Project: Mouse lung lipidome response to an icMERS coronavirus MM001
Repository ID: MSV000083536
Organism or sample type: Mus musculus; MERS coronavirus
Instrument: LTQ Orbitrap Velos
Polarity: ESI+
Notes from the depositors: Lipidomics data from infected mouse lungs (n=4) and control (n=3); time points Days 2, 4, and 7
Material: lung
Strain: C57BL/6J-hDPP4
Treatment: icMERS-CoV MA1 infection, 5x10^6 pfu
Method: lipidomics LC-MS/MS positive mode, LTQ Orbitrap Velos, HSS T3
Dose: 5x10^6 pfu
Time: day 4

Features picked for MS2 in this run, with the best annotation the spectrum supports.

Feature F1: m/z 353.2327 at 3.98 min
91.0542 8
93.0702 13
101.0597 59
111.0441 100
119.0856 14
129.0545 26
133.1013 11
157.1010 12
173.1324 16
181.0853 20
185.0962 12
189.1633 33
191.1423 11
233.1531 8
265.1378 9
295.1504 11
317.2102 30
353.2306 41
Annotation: Tentative composition C20H33O5+. (p = 0.80).
Peak formulas, by exact mass: 353.2306 precursor; 317.2102 C20H29O3+ loss of 2 H2O; 233.1531 C15H21O2+; 191.1423 C13H19O+; 189.1633 C14H21+; 185.0962 C13H13O+; 181.0853 C10H13O3+; 173.1324 C13H17+; 157.1010 C12H13+; 133.1013 C10H13+; 129.0545 C6H9O3+; 119.0856 C9H11+; 111.0441 C6H7O2+; 101.0597 C5H9O2+; 93.0702 C7H9+; 91.0542 C7H7+

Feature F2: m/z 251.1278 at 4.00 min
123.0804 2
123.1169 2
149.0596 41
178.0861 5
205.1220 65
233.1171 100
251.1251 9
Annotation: C14H19O4+; most likely C14H18O4 as [M+H]+. No structure assigned. (p = 0.99).
Peak formulas, by exact mass: 251.1251 precursor; 233.1171 C14H17O3+ loss of H2O; 205.1220 C13H17O2+ loss of CH2O2; 149.0596 C9H9O2+
Chance of each structure for C14H18O4 [M+H]+: 22% 5-(4-ethoxyphenyl)-3-methyl-5-oxopentanoic acid, CCOc1ccc(C(=O)CC(C)CC(=O)O)cc1; 17% 6-(4-ethoxyphenyl)-6-oxohexanoic acid, CCOc1ccc(C(=O)CCCCC(=O)O)cc1; 61% none of these

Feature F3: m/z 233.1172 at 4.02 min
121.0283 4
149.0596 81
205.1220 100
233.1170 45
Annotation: The ion is C14H17O3+. Likely class: Organooxygen compounds. (p = 1.00).
Peak formulas, by exact mass: 233.1170 precursor; 205.1220 C13H17O2+ loss of CO; 149.0596 C9H9O2+ loss of C5H8O

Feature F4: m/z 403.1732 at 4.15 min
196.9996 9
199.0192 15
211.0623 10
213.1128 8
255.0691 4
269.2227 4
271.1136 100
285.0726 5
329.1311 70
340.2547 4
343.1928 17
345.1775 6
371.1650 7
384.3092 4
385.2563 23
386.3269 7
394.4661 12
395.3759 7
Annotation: Unknown.

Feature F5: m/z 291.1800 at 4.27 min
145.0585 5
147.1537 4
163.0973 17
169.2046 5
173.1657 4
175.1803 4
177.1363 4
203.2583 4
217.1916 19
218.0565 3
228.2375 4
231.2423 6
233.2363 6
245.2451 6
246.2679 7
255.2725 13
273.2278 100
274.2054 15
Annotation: No annotation.

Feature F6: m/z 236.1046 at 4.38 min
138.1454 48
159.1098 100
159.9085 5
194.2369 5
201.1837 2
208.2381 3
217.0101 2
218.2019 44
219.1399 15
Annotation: No confident match or formula.

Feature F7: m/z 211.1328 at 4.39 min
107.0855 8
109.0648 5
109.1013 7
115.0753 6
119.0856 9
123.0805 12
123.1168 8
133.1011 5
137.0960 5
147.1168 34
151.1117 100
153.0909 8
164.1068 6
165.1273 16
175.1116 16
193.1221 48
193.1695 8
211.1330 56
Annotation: C12H19O3+; most likely C12H18O3 as [M+H]+. No structure assigned. (p = 0.85).
Peak formulas, by exact mass: 211.1330 precursor; 193.1221 C12H17O2+ loss of H2O; 175.1116 C12H15O+ loss of 2 H2O; 165.1273 C11H17O+ loss of CH2O2; 153.0909 C9H13O2+ loss of C3H6O; 151.1117 C10H15O+ loss of C2H4O2; 147.1168 C11H15+ loss of CH2O2 + H2O; 137.0960 C9H13O+ loss of C3H6O2; 133.1011 C10H13+ loss of C2H6O3; 123.1168 C9H15+ loss of C3H4O3; 123.0805 C8H11O+ loss of C4H8O2; 119.0856 C9H11+ loss of C3H8O3; 115.0753 C6H11O2+ loss of C6H8O; 109.1013 C8H13+; 109.0648 C7H9O+; 107.0855 C8H11+

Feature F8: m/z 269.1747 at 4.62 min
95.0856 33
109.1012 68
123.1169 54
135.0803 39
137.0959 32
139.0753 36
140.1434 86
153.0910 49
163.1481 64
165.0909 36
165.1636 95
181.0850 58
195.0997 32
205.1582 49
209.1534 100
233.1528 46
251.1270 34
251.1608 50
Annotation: The ion is C15H25O4+. (p = 0.99).
Peak formulas, by exact mass: 233.1528 C15H21O2+ loss of 2 H2O; 209.1534 C13H21O2+ loss of C2H4O2; 205.1582 C14H21O+ loss of CH2O2 + H2O; 181.0850 C10H13O3+ loss of C5H12O; 165.1636 C12H21+; 165.0909 C10H13O2+; 163.1481 C12H19+; 153.0910 C9H13O2+; 139.0753 C8H11O2+; 137.0959 C9H13O+; 135.0803 C9H11O+; 123.1169 C9H15+; 109.1012 C8H13+; 95.0856 C7H11+

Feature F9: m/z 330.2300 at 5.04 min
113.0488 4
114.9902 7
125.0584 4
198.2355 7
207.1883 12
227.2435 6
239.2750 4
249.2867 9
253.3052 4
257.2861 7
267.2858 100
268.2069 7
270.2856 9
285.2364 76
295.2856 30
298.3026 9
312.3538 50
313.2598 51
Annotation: Not annotated.

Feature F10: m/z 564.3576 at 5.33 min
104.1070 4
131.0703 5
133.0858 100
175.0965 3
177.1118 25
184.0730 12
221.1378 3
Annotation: C24H50O13, seen as [M+NH4]+; assigned to dodecaethylene glycol, OCCOCCOCCOCCOCCOCCOCCOCCOCCOCCOCCOCCO. Likely class: Organooxygen compounds. (p = 0.91).
Peak formulas, by exact mass: 184.0730 C9H12O4+•; 177.1118 C8H17O4+; 133.0858 C6H13O3+; 131.0703 C6H11O3+
Chance of each structure for C24H50O13 [M+NH4]+: 91% dodecaethylene glycol, OCCOCCOCCOCCOCCOCCOCCOCCOCCOCCOCCOCCO; 9% none of these

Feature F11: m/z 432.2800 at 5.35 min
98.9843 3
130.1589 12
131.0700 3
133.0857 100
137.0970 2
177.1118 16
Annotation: Nonaethylene glycol, OCCOCCOCCOCCOCCOCCOCCOCCOCCO or a close isomer (C18H38O10, [M+NH4]+). Likely class: Organooxygen compounds. (p = 0.93).
Peak formulas, by exact mass: 177.1118 C8H17O4+; 133.0857 C6H13O3+
Chance of each structure for C18H38O10 [M+NH4]+: 44% Nonaethylene glycol, OCCOCCOCCOCCOCCOCCOCCOCCOCCO; 56% none of these

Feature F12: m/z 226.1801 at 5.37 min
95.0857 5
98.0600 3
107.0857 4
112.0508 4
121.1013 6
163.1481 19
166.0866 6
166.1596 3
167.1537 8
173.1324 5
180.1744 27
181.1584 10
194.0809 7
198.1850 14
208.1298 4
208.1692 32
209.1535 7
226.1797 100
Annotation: The ion is C13H24NO2+. (p = 1.00).
Peak formulas, by exact mass: 226.1797 precursor; 209.1535 C13H21O2+ loss of NH3; 208.1692 C13H22NO+ loss of H2O; 198.1850 C12H24NO+ loss of CO; 181.1584 C12H21O+ loss of CH3NO; 180.1744 C12H22N+ loss of CH2O2; 173.1324 C13H17+ loss of 2 H2O + NH3; 166.1596 C11H20N+ loss of C2H4O2; 163.1481 C12H19+ loss of CH5NO2; 121.1013 C9H13+; 107.0857 C8H11+; 98.0600 C5H8NO+; 95.0857 C7H11+

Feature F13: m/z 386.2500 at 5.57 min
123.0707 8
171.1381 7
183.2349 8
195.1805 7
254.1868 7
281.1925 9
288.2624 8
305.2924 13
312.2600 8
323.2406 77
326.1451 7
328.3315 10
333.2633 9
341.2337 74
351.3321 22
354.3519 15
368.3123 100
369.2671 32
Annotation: Not annotated.

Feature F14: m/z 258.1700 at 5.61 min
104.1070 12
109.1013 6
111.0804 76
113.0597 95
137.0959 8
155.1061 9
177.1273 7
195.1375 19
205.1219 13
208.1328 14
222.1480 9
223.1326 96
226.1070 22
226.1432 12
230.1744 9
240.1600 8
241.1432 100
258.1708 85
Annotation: The ion is C13H24NO4+. (p = 1.00).
Peak formulas, by exact mass: 258.1708 precursor; 241.1432 C13H21O4+ loss of NH3; 240.1600 C13H22NO3+ loss of H2O; 230.1744 C12H24NO3+ loss of CO; 226.1432 C12H20NO3+ loss of CH4O; 223.1326 C13H19O3+ loss of H2O + NH3; 222.1480 C13H20NO2+ loss of 2 H2O; 208.1328 C12H18NO2+ loss of CH6O2; 205.1219 C13H17O2+ loss of 2 H2O + NH3; 195.1375 C12H19O2+ loss of CH5NO2; 177.1273 C12H17O+ loss of CH7NO3; 155.1061 C9H15O2+; 137.0959 C9H13O+; 113.0597 C6H9O2+; 111.0804 C7H11O+; 109.1013 C8H13+

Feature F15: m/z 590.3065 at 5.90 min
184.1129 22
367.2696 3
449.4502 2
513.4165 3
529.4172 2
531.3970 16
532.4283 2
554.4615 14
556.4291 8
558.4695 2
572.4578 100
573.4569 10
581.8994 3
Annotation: No confident match or formula.

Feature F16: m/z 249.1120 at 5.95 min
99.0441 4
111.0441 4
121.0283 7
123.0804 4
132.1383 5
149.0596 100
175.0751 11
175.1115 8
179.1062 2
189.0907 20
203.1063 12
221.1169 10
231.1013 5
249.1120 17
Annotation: The ion is C14H17O4+. (p = 1.00).
Peak formulas, by exact mass: 249.1120 precursor; 231.1013 C14H15O3+ loss of H2O; 221.1169 C13H17O3+ loss of CO; 203.1063 C13H15O2+ loss of CH2O2; 189.0907 C12H13O2+ loss of C2H4O2; 175.1115 C12H15O+ loss of C2H2O3; 175.0751 C11H11O2+ loss of C3H6O2; 149.0596 C9H9O2+; 121.0283 C7H5O2+; 111.0441 C6H7O2+; 99.0441 C5H7O2+

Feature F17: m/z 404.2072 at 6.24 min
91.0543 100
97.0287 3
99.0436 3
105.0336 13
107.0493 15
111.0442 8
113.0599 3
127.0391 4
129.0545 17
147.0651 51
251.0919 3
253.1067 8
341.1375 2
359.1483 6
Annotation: The ion is C22H30NO6+. (p = 0.94).
Peak formulas, by exact mass: 359.1483 C20H23O6+ loss of C2H7N; 253.1067 C13H17O5+; 147.0651 C6H11O4+; 129.0545 C6H9O3+; 127.0391 C6H7O3+; 111.0442 C6H7O2+; 107.0493 C7H7O+; 105.0336 C7H5O+; 91.0543 C7H7+

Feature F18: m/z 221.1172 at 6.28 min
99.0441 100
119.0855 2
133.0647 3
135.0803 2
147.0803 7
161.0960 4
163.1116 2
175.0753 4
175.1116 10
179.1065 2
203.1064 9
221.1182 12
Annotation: The ion is C13H17O3+. (p = 1.00).
Peak formulas, by exact mass: 221.1182 precursor; 203.1064 C13H15O2+ loss of H2O; 175.1116 C12H15O+ loss of CH2O2; 175.0753 C11H11O2+ loss of C2H6O; 161.0960 C11H13O+ loss of C2H4O2; 147.0803 C10H11O+ loss of C3H6O2; 99.0441 C5H7O2+

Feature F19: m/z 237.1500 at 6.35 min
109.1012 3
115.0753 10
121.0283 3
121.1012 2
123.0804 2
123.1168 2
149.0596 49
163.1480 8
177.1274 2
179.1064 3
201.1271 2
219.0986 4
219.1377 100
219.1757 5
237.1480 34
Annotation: C14H21O3+; most likely C14H20O3 as [M+H]+. No structure assigned. Likely class: Organooxygen compounds. (p = 0.97).
Peak formulas, by exact mass: 237.1480 precursor; 219.1377 C14H19O2+ loss of H2O; 163.1480 C12H19+ loss of C2H2O3; 149.0596 C9H9O2+ loss of C5H12O; 115.0753 C6H11O2+

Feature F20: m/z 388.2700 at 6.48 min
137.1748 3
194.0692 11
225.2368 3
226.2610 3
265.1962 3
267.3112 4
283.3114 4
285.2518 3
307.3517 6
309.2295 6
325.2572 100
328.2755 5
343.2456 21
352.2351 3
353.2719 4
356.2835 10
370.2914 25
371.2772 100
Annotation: Unassigned.

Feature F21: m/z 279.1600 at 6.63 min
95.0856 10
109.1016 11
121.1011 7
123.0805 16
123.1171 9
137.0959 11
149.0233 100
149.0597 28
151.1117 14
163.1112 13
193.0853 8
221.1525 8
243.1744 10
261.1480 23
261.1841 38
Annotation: C16H23O4+; most likely C16H22O4 as [M+H]+. No structure assigned. Likely class: Benzene and substituted derivatives. (p = 0.93).
Peak formulas, by exact mass: 261.1480 C16H21O3+ loss of H2O; 221.1525 C14H21O2+ loss of C2H2O2; 193.0853 C11H13O3+ loss of C5H10O; 163.1112 C11H15O+; 151.1117 C10H15O+; 149.0597 C9H9O2+; 149.0233 C8H5O3+; 137.0959 C9H13O+; 123.1171 C9H15+; 123.0805 C8H11O+; 121.1011 C9H13+; 109.1016 C8H13+; 95.0856 C7H11+
Chance of each structure for C16H22O4 [M+H]+: 30% Dibutyl phthalate, CCCCOC(=O)c1ccccc1C(=O)OCCCC; 7% Diisobutyl phthalate, CC(C)COC(=O)c1ccccc1C(=O)OCC(C)C; 6% MEHP, CCCCC(CC)COC(=O)c1ccccc1C(=O)O; 5% Octyl hydrogen phthalate, CCCCCCCCOC(=O)c1ccccc1C(=O)O; 52% none of these

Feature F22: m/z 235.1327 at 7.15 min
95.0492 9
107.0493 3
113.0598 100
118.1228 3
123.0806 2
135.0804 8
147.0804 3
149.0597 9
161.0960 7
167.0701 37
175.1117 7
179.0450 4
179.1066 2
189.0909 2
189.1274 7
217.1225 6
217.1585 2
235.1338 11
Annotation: The ion is C14H19O3+. (p = 0.99).
Peak formulas, by exact mass: 235.1338 precursor; 217.1225 C14H17O2+ loss of H2O; 189.1274 C13H17O+ loss of CH2O2; 175.1117 C12H15O+ loss of C2H4O2; 167.0701 C9H11O3+ loss of C5H8; 161.0960 C11H13O+ loss of C3H6O2; 149.0597 C9H9O2+ loss of C5H10O; 135.0804 C9H11O+; 113.0598 C6H9O2+; 95.0492 C6H7O+

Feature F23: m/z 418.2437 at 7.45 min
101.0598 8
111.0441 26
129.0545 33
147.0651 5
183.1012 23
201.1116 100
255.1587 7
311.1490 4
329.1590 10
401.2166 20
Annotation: The ion is C20H36NO8+. (p = 1.00).
Peak formulas, by exact mass: 401.2166 C20H33O8+ loss of NH3; 329.1590 C16H25O7+ loss of C4H11NO; 255.1587 C14H23O4+; 201.1116 C10H17O4+; 183.1012 C10H15O3+; 147.0651 C6H11O4+; 129.0545 C6H9O3+; 111.0441 C6H7O2+; 101.0598 C5H9O2+

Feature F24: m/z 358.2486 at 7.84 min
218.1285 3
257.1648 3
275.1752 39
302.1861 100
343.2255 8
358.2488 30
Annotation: C21H32N3O2+; most likely C21H31N3O2 as [M+H]+. No structure assigned. (p = 0.97).
Peak formulas, by exact mass: 358.2488 precursor; 302.1861 C17H24N3O2+ loss of C4H8; 275.1752 C16H23N2O2+ loss of C5H9N

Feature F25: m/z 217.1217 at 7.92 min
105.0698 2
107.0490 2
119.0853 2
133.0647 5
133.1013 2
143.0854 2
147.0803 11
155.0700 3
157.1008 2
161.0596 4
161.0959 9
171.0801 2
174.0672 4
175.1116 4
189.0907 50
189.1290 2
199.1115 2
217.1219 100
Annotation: The ion is C14H17O2+. (p = 0.99).
Peak formulas, by exact mass: 217.1219 precursor; 199.1115 C14H15O+ loss of H2O; 189.0907 C12H13O2+ loss of C2H4; 175.1116 C12H15O+ loss of C2H2O; 171.0801 C12H11O+ loss of C2H6O; 161.0959 C11H13O+ loss of C3H4O; 161.0596 C10H9O2+ loss of C4H8; 157.1008 C12H13+ loss of C2H4O2; 147.0803 C10H11O+ loss of C4H6O; 133.0647 C9H9O+ loss of C5H8O; 105.0698 C8H9+

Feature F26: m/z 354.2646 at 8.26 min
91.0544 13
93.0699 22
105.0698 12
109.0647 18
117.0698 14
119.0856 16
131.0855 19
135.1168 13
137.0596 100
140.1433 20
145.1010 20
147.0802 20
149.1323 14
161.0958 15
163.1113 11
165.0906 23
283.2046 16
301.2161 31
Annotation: Tentative composition C20H36NO4+. (p = 0.67).
Peak formulas, by exact mass: 301.2161 C20H29O2+ loss of 2 H2O + NH3; 283.2046 C20H27O+ loss of H9NO3; 165.0906 C10H13O2+; 163.1113 C11H15O+; 161.0958 C11H13O+; 149.1323 C11H17+; 147.0802 C10H11O+; 145.1010 C11H13+; 140.1433 C9H18N+; 137.0596 C8H9O2+; 135.1168 C10H15+; 131.0855 C10H11+; 119.0856 C9H11+; 117.0698 C9H9+; 109.0647 C7H9O+; 105.0698 C8H9+; 93.0699 C7H9+; 91.0544 C7H7+

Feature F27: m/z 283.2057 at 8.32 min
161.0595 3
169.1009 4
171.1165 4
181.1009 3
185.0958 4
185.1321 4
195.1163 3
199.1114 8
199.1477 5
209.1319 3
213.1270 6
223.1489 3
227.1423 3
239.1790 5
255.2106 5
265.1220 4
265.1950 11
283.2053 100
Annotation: Tentative composition C20H27O+. (p = 0.80) Co-elutes with F26, which gives this ion as a fragment: possibly formed in the source.
Peak formulas, by exact mass: 283.2053 precursor; 265.1950 C20H25+ loss of H2O; 255.2106 C19H27+ loss of CO; 239.1790 C18H23+ loss of C2H4O; 227.1423 C16H19O+ loss of C4H8; 223.1489 C17H19+ loss of C3H8O; 213.1270 C15H17O+ loss of C5H10; 209.1319 C16H17+ loss of C4H10O; 199.1477 C15H19+ loss of C5H8O; 199.1114 C14H15O+ loss of C6H12; 195.1163 C15H15+ loss of C5H12O; 185.1321 C14H17+ loss of C6H10O; 185.0958 C13H13O+ loss of C7H14; 181.1009 C14H13+; 171.1165 C13H15+; 169.1009 C13H13+

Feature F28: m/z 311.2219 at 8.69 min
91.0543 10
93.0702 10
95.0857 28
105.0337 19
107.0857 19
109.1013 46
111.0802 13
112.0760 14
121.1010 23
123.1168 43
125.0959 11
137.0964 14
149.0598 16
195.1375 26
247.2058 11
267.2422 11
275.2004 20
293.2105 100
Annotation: The ion is C18H31O4+. (p = 0.97).
Peak formulas, by exact mass: 293.2105 C18H29O3+ loss of H2O; 275.2004 C18H27O2+ loss of 2 H2O; 247.2058 C17H27O+ loss of CH2O2 + H2O; 195.1375 C12H19O2+; 149.0598 C9H9O2+; 137.0964 C9H13O+; 125.0959 C8H13O+; 123.1168 C9H15+; 121.1010 C9H13+; 111.0802 C7H11O+; 109.1013 C8H13+; 107.0857 C8H11+; 105.0337 C7H5O+; 95.0857 C7H11+; 93.0702 C7H9+; 91.0543 C7H7+

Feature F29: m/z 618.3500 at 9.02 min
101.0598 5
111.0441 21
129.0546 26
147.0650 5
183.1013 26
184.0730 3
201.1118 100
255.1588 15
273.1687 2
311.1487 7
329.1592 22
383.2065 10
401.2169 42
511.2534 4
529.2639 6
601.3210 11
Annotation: (AA-BD)3 cyclic, O=C1CCCCC(=O)OCCCCOC(=O)CCCCC(=O)OCCCCOC(=O)CCCCC(=O)OCCCCO1 or a close isomer (C30H48O12, [M+NH4]+). Likely class: Carboxylic acids and derivatives. (p = 0.93).
Peak formulas, by exact mass: 601.3210 C30H49O12+ loss of NH3; 529.2639 C26H41O11+ loss of C4H11NO; 401.2169 C20H33O8+; 383.2065 C20H31O7+; 329.1592 C16H25O7+; 311.1487 C16H23O6+; 255.1588 C14H23O4+; 201.1118 C10H17O4+; 183.1013 C10H15O3+; 147.0650 C6H11O4+; 129.0546 C6H9O3+; 111.0441 C6H7O2+; 101.0598 C5H9O2+
Chance of each structure for C30H48O12 [M+NH4]+: 49% (AA-BD)3 cyclic, O=C1CCCCC(=O)OCCCCOC(=O)CCCCC(=O)OCCCCOC(=O)CCCCC(=O)OCCCCO1; 51% none of these
